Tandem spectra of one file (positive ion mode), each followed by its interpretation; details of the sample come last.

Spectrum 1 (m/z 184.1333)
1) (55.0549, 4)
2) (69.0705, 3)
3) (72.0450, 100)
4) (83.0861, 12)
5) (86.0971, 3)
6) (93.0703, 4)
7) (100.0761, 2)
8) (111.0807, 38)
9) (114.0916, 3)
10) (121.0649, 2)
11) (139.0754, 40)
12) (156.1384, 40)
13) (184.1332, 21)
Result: Composition C10H18NO2+; not identified further. Possibly formed in the source. Confidence 1.00. Retention 245 s.
Peaks: 72.0450 C3H6NO+; 83.0861 C6H11+; 111.0807 C7H11O+ (loss of C3H7NO); 139.0754 C8H11O2+ (loss of C2H7N); 156.1384 C9H18NO+ (loss of CO); 184.1332 C10H18NO2+ precursor

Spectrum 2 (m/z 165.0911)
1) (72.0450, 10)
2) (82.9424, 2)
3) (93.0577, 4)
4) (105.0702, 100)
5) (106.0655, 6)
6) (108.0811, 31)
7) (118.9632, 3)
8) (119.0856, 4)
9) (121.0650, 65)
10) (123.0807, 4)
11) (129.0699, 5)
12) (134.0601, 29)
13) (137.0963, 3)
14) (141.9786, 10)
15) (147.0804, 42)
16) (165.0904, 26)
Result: Composition C10H13O2+; not identified further. Confidence 1.00. Retention 245 s.
Peaks: 105.0702 C8H9+ (loss of C2H4O2); 119.0856 C9H11+ (loss of CH2O2); 121.0650 C8H9O+ (loss of C2H4O); 129.0699 C10H9+ (loss of 2 H2O); 147.0804 C10H11O+ (loss of H2O); 165.0904 C10H13O2+ precursor

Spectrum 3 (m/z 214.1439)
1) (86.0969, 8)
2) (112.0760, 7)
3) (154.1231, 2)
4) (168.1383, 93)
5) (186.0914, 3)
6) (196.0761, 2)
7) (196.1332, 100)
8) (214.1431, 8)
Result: C11H20NO3+; most likely C11H19NO3 as [M+H]+. No structure assigned. Confidence 0.97. Retention 254 s.
Possible structures for C11H19NO3 [M+H]+ (probability): 10% 6-oxo-6-piperidin-1-ylhexanoic acid, O=C(O)CCCCC(=O)N1CCCCC1 (in silico); 90% other
Peaks: 86.0969 C5H12N+; 112.0760 C6H10NO+; 168.1383 C10H18NO+ (loss of CH2O2); 196.1332 C11H18NO2+ (loss of H2O); 214.1431 C11H20NO3+ precursor

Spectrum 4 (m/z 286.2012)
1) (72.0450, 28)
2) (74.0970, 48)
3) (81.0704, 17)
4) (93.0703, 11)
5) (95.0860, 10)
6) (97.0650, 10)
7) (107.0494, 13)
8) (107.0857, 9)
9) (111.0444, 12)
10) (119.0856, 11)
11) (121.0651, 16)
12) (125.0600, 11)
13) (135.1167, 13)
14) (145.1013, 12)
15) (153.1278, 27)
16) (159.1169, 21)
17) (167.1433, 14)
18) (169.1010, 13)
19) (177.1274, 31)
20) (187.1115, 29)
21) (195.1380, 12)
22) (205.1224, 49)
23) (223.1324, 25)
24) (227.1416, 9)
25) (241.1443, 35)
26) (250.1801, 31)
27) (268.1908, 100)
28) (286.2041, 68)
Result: Not annotated. Retention 257 s.

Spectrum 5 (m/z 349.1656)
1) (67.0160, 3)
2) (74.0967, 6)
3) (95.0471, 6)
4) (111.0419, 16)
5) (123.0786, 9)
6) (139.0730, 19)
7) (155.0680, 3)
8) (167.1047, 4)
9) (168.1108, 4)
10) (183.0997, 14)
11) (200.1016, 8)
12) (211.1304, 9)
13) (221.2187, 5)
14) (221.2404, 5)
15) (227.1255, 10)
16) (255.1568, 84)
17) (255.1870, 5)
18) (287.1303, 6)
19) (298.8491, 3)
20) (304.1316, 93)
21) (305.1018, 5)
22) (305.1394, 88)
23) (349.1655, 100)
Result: No confident match or formula. Retention 263 s.

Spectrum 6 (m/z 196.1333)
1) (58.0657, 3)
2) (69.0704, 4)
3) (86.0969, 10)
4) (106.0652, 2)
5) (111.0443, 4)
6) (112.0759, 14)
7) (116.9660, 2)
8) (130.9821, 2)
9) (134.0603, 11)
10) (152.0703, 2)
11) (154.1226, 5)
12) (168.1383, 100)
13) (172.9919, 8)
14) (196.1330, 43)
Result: Composition C11H18NO2+; not identified further. Confidence 1.00. Retention 264 s.
Peaks: 86.0969 C5H12N+; 111.0443 C6H7O2+ (loss of C5H11N); 112.0759 C6H10NO+ (loss of C5H8O); 134.0603 C8H8NO+ (loss of C3H10O); 154.1226 C9H16NO+ (loss of C2H2O); 168.1383 C10H18NO+ (loss of CO); 196.1330 C11H18NO2+ precursor

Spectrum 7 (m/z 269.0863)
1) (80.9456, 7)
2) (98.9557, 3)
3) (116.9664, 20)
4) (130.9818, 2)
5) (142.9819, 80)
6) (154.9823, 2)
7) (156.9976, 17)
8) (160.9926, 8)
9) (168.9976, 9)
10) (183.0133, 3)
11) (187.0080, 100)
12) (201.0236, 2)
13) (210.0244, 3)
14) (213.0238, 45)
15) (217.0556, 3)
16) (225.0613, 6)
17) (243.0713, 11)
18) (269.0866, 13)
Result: Not annotated. Retention 266 s.

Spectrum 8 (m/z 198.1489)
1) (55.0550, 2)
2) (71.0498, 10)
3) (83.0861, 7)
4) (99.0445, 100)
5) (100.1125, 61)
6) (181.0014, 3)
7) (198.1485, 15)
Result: Composition C11H20NO2+; not identified further. Confidence 1.00. Retention 268 s.
Peaks: 71.0498 C4H7O+; 83.0861 C6H11+; 99.0445 C5H7O2+ (loss of C6H13N); 100.1125 C6H14N+ (loss of C5H6O2); 198.1485 C11H20NO2+ precursor

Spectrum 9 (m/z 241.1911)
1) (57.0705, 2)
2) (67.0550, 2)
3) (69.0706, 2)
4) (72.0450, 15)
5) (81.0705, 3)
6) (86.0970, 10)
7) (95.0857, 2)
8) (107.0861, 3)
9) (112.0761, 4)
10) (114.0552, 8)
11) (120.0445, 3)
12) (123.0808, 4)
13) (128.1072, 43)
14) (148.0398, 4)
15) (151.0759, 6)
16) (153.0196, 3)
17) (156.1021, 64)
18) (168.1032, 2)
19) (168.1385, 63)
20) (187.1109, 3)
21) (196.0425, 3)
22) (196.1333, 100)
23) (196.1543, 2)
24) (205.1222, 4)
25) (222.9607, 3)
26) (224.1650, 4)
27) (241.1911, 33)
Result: C13H25N2O2+; most likely C13H24N2O2 as [M+H]+. No structure assigned. Confidence 0.77. Retention 268 s.
Peaks: 72.0450 C3H6NO+; 86.0970 C5H12N+; 112.0761 C6H10NO+; 114.0552 C5H8NO2+; 123.0808 C8H11O+; 128.1072 C7H14NO+; 156.1021 C8H14NO2+ (loss of C5H11N); 168.1385 C10H18NO+ (loss of C3H7NO); 196.1333 C11H18NO2+ (loss of C2H7N); 224.1650 C13H22NO2+ (loss of NH3); 241.1911 C13H25N2O2+ precursor

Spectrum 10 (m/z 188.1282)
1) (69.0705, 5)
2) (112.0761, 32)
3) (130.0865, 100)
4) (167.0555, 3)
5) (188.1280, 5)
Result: C9H18NO3+; most likely C9H17NO3 as [M+H]+. No structure assigned. Likely class: Piperidines. Confidence 0.93. Retention 270 s.
Peaks: 69.0705 C5H9+; 112.0761 C6H10NO+ (loss of C3H8O2); 130.0865 C6H12NO2+ (loss of C3H6O); 188.1280 C9H18NO3+ precursor

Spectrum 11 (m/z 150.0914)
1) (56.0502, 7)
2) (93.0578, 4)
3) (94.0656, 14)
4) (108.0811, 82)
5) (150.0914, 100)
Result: Composition C9H12NO+; not identified further. Confidence 1.00. Retention 274 s.
Peaks: 56.0502 C3H6N+ (loss of C6H6O); 94.0656 C6H8N+ (loss of C3H4O); 108.0811 C7H10N+ (loss of C2H2O); 150.0914 C9H12NO+ precursor

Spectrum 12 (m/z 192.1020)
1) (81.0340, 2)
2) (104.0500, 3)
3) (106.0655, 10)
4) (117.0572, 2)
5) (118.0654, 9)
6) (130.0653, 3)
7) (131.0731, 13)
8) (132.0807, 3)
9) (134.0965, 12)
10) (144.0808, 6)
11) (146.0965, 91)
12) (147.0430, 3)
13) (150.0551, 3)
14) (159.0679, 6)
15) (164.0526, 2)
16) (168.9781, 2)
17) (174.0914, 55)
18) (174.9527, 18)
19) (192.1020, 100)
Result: Composition C11H14NO2+; not identified further. Confidence 1.00. Retention 275 s.
Peaks: 106.0655 C7H8N+ (loss of C4H6O2); 118.0654 C8H8N+ (loss of C3H6O2); 131.0731 C9H9N+•; 134.0965 C9H12N+ (loss of C2H2O2); 144.0808 C10H10N+ (loss of CH4O2); 146.0965 C10H12N+ (loss of CH2O2); 174.0914 C11H12NO+ (loss of H2O); 192.1020 C11H14NO2+ precursor

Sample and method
Mass spectrometer: Q Exactive HF
Preparation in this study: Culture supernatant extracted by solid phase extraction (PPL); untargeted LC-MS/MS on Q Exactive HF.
Extract: solid phase extraction (PPL)
Material: culture supernatant
Project: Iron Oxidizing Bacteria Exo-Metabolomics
